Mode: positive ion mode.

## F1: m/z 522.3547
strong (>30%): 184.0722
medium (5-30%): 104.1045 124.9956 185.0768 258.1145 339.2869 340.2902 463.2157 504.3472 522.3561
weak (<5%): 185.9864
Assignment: Ion formula C26H53NO7P+; adduct and structure open. Observed at 6.9 min.
Peak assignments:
- 339.2869 C21H39O3+
- 504.3472 C26H51NO6P+ loss of H2O
- 522.3561 C26H53NO7P+ precursor

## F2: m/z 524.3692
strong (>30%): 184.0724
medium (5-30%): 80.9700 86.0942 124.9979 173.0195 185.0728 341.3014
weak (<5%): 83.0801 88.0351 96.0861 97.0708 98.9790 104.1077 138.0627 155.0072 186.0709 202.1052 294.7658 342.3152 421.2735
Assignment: [M+H]+ of LPC 18:0, C26H54NO7P (rule-based lipid annotation). Observed at 7.3 min.
Peak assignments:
- 104.1077 C5H14NO+
- 173.0195 C3H10O6P+
- 202.1052 C9H16NO4+
- 341.3014 C21H41O3+
- 342.3152 C24H40N+

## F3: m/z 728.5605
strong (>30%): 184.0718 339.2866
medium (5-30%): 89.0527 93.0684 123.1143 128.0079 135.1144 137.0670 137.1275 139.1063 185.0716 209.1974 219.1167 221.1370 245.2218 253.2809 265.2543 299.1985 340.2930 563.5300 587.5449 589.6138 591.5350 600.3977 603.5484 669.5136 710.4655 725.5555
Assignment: Level 4: C41H79NO7P+. Observed at 8.3 min.
Peak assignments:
- 93.0684 C7H9+
- 219.1167 C17H15+
- 339.2866 C21H39O3+
- 591.5350 C38H71O4+
- 600.3977 C32H59NO7P+
- 669.5136 C39H74O6P+ loss of C2H5NO

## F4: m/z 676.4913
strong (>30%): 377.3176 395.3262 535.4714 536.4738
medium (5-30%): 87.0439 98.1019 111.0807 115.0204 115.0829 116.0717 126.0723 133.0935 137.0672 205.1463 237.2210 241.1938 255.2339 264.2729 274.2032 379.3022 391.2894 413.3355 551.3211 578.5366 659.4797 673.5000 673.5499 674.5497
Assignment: PE 31:1, C36H70NO8P, [M+H]+; phosphatidylethanolamine by its class-specific fragments. Observed at 9.7 min.
Peak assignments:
- 87.0439 C4H7O2+
- 111.0807 C7H11O+
- 237.2210 C16H29O+
- 241.1938 C18H25+
- 377.3176 C21H46O3P+
- 395.3262 C21H48O4P+
- 535.4714 C34H63O4+

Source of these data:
Study organism: Homo sapiens
Mass spectrometer: maXis
Preparation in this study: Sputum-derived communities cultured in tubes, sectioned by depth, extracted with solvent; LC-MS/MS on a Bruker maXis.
Treatment: untreated
Material: sputum culture section
Project: 3D WinCF Tubes
